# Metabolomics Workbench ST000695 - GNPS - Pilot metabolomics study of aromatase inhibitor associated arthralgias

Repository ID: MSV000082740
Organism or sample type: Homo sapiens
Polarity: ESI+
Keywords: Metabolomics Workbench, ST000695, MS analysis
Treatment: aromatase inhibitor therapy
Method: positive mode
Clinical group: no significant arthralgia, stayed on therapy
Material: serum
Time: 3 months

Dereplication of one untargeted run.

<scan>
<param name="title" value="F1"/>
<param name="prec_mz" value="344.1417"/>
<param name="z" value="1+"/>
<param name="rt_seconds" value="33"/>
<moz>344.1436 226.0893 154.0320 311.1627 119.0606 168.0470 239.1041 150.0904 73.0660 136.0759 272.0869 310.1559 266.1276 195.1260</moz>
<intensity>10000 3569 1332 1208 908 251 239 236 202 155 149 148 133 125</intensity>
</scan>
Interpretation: Level 2: C18H21N3O2S | [M+H]+ | C(COC)COc1ccnc(CSc2nc3ccccc3[nH]2)c1C.
Peak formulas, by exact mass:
  344.1436 = C18H22N3O2S+ precursor
  311.1627 = C18H21N3O2+•
  226.0893 = C11H16NO2S+ (*SCc1nccc(OCCCOC)c1C)
  168.0470 = C8H10NOS+
  154.0320 = C7H8NOS+
  150.0904 = C9H12NO+
  136.0759 = C8H10NO+
  119.0606 = C7H7N2+ (*c1nc2ccccc2[nH]1)
  73.0660 = C4H9O+ (*CCCOC)

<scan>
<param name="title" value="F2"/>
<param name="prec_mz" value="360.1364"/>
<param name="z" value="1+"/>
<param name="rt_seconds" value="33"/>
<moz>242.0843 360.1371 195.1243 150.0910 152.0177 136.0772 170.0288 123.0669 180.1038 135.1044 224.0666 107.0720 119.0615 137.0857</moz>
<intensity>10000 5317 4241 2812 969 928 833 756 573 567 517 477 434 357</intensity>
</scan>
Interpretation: [M+H]+ of rabeprazole (C18H21N3O3S); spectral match. COCCCOc1ccnc(CS(=O)c2nc3ccccc3[nH]2)c1C.
Peak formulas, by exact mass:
  360.1371 = C18H22N3O3S+ precursor
  242.0843 = C11H16NO3S+ (*S(=O)Cc1nccc(OCCCOC)c1C)
  195.1243 = C11H17NO2+•
  152.0177 = C7H6NOS+
  150.0910 = C9H12NO+
  119.0615 = C7H7N2+ (*c1nc2ccccc2[nH]1)

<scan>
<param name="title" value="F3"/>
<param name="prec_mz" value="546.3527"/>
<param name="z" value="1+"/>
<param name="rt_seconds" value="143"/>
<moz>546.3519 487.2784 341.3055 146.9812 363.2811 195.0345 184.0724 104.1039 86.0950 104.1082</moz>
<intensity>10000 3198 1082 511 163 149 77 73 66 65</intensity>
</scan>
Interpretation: Level 3: C26H54NO7P | [M+Na]+ | LPC 18:0 or isomer. Branching and the place of the chain on the backbone are not determined.
Peak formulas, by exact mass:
  546.3519 = C26H54NNaO7P+ precursor
  487.2784 = C23H45NaO7P+ loss of C3H9N
  341.3055 = C21H41O3+
  146.9812 = C2H5NaO4P+
  104.1082 = C5H14NO+

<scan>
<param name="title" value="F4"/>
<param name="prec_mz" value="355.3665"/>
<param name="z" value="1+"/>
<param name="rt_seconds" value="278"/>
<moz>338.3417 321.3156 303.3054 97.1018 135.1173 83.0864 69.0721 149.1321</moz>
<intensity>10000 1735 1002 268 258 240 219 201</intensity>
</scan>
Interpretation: The ion is C22H47N2O+. (p = 0.97).
Peak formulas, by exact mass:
  338.3417 = C22H44NO+ loss of NH3

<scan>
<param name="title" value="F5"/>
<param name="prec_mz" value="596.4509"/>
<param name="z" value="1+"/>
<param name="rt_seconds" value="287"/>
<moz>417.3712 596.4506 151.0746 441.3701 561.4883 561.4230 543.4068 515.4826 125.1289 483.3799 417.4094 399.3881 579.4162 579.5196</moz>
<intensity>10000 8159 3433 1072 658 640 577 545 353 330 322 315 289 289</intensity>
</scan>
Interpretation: Ion C34H62NO7+, likely [M+NH4]+ of C34H58O7; structure open. (p = 0.95).
Structure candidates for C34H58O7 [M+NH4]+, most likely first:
  Cc1c(OC2OC(CO)C(O)C(O)C2O)cc2c(c1C)OC(C)(CCCC(C)CCCC(C)CCCC(C)C)CC2 (in silico) 8%
  Cc1c(C)c2c(c(C3OC(CO)C(O)C(O)C3O)c1O)CCC(C)(CCCC(C)CCCC(C)CCCC(C)C)O2 5%
  something else 87%
Peak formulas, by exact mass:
  596.4506 = C34H62NO7+ precursor
  543.4068 = C34H55O5+ loss of 2 H2O + NH3
  417.3712 = C28H49O2+
  151.0746 = C9H11O2+

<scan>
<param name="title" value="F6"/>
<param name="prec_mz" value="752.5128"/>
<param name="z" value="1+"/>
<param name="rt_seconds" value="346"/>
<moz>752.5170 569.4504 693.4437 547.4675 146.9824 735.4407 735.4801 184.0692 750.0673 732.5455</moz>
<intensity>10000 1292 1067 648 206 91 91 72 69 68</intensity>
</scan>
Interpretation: Ion C40H76NNaO8P+, likely [M+Na]+ of C40H76NO8P; structure open. Likely class: Glycerophospholipids. (p = 0.96).
Peak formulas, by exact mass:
  752.5170 = C40H76NNaO8P+ precursor
  693.4437 = C37H67NaO8P+ loss of C3H9N
  146.9824 = C2H5NaO4P+

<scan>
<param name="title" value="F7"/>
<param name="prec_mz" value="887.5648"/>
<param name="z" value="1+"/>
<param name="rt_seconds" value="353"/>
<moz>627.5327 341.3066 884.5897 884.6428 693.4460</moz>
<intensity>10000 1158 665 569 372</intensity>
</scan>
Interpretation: Ion C47H84O13P+, likely [M+H]+ of C47H83O13P; structure open. (p = 0.98).
Peak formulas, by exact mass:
  627.5327 = C41H71O4+
  341.3066 = C21H41O3+

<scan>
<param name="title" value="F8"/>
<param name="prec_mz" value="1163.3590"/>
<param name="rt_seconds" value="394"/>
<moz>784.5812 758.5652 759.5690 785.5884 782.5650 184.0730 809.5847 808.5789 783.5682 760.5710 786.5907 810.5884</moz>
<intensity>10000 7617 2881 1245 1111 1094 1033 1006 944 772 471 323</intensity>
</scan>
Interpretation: No confident match or formula.

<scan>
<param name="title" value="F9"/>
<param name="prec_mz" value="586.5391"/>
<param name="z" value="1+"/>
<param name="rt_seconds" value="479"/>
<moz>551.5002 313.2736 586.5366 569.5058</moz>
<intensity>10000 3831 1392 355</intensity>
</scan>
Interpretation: Ion C35H72NO5+, likely [M+NH4]+ of C35H68O5; structure open. (p = 0.99).
Peak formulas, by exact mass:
  586.5366 = C35H72NO5+ precursor
  551.5002 = C35H67O4+ loss of H2O + NH3
  313.2736 = C19H37O3+

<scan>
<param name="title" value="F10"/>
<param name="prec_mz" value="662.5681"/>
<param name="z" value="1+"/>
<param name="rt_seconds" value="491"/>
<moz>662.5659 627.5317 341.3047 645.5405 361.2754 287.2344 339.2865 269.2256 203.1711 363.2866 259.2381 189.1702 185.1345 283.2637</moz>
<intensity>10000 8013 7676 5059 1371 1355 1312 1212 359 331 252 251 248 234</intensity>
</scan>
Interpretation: [M+NH4]+ of DG 18:0_20:4, C41H72O5 (rule-based lipid annotation).
Peak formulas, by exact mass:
  662.5659 = C41H76NO5+ precursor
  627.5317 = C41H71O4+ loss of H2O + NH3
  361.2754 = C23H37O3+
  341.3047 = C21H41O3+
  269.2256 = C20H29+

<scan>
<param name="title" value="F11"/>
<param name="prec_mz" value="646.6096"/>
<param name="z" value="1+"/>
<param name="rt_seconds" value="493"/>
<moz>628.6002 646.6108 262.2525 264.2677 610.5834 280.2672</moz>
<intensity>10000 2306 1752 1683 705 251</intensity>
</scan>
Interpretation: The ion is C42H80NO3+. (p = 0.99).
Peak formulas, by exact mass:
  646.6108 = C42H80NO3+ precursor
  628.6002 = C42H78NO2+ loss of H2O
  264.2677 = C18H34N+
  262.2525 = C18H32N+

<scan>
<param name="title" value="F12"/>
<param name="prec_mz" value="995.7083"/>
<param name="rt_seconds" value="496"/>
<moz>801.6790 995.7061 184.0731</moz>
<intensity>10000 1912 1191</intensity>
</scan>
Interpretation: No confident match or formula.

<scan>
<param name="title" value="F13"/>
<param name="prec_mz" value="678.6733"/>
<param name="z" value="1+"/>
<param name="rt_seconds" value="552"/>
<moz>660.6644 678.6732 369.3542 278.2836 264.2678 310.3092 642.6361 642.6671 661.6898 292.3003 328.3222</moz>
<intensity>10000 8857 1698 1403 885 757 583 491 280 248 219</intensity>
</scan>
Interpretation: Ion C44H88NO3+, likely [M+H]+ of C44H87NO3; structure open. (p = 0.96).
Peak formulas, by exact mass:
  678.6732 = C44H88NO3+ precursor
  660.6644 = C44H86NO2+ loss of H2O
  369.3542 = C27H45+
  310.3092 = C20H40NO+
  278.2836 = C19H36N+
  264.2678 = C18H34N+

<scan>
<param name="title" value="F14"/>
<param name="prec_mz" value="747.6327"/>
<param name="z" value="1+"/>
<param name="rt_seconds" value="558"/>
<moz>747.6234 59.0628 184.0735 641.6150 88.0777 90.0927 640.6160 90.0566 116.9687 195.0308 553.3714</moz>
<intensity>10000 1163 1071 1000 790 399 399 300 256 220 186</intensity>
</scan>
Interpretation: SM 37:0;O2, C42H87N2O6P, [M+H]+; sphingomyelin by its class-specific fragments.
Peak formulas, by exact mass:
  184.0735 = C5H15NO4P+

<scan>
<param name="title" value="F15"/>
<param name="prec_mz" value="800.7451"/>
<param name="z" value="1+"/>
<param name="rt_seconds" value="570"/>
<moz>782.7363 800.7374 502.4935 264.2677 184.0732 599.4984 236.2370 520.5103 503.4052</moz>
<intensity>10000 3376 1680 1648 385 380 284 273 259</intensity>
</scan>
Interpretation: Ion C52H98NO4+, likely [M+H]+ of C52H97NO4; structure open. (p = 0.91).
Structure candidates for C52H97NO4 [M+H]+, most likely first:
  CCCCCC=CCC=CCCCCCCCC(=O)OCC(NC(=O)CCCCCCCCCCCCCCC)C(O)C=CCCCCCCCCCCCCC (in silico) 18%
  something else 82%
Peak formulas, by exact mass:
  782.7363 = C52H96NO3+ loss of H2O
  264.2677 = C18H34N+

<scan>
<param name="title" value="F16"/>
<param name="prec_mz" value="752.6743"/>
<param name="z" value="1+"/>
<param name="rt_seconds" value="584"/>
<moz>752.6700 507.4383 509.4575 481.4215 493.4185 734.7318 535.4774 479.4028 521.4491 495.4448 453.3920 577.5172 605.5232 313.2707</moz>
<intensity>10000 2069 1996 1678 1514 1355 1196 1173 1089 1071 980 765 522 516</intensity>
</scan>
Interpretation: Formula only (level 4): ion C46H90NO6+; adduct uncertain.
Peak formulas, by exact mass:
  752.6700 = C46H90NO6+ precursor
  577.5172 = C37H69O4+
  509.4575 = C32H61O4+
  507.4383 = C32H59O4+
  453.3920 = C28H53O4+

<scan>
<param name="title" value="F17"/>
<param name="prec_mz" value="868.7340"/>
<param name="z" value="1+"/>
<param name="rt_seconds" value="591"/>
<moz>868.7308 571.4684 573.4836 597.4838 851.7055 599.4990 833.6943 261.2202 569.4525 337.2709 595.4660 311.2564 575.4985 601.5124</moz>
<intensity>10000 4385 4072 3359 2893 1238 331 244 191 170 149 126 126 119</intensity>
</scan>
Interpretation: The ion is best explained as C55H98NO6+.
Peak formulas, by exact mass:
  868.7308 = C55H98NO6+ precursor
  597.4838 = C39H65O4+
  571.4684 = C37H63O4+
  569.4525 = C37H61O4+
  261.2202 = C18H29O+

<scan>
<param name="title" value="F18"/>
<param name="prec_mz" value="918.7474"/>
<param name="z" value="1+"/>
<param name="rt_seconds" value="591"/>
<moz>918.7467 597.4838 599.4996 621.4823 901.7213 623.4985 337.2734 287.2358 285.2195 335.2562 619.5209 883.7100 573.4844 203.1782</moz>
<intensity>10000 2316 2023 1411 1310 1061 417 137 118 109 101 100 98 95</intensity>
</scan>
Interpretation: Level 4: C59H100NO6+.
Peak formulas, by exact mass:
  918.7467 = C59H100NO6+ precursor
  599.4996 = C39H67O4+
  597.4838 = C39H65O4+
  573.4844 = C37H65O4+
  337.2734 = C21H37O3+
  335.2562 = C21H35O3+
  287.2358 = C20H31O+
  285.2195 = C20H29O+
  203.1782 = C15H23+

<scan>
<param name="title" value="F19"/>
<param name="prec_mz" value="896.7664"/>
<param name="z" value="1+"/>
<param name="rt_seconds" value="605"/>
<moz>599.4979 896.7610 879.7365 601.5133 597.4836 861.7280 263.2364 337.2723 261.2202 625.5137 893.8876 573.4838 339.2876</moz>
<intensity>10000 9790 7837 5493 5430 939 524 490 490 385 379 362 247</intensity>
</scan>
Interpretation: Precursor ion composition C57H102NO6+; no structure assigned.
Peak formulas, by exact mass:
  896.7610 = C57H102NO6+ precursor
  861.7280 = C57H97O5+ loss of H2O + NH3
  597.4836 = C39H65O4+
  337.2723 = C21H37O3+
  263.2364 = C18H31O+
  261.2202 = C18H29O+

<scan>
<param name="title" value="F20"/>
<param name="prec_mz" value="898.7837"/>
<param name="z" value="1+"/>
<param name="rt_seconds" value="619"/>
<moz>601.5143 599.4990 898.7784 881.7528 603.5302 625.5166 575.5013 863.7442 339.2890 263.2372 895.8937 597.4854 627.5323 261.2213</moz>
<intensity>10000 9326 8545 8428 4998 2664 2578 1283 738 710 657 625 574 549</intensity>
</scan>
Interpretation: Precursor ion composition C57H104NO6+; no structure assigned.
Peak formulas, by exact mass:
  898.7784 = C57H104NO6+ precursor
  863.7442 = C57H99O5+ loss of H2O + NH3
  627.5323 = C41H71O4+
  625.5166 = C41H69O4+
  597.4854 = C39H65O4+
  575.5013 = C37H67O4+
  339.2890 = C21H39O3+
  263.2372 = C18H31O+
  261.2213 = C18H29O+
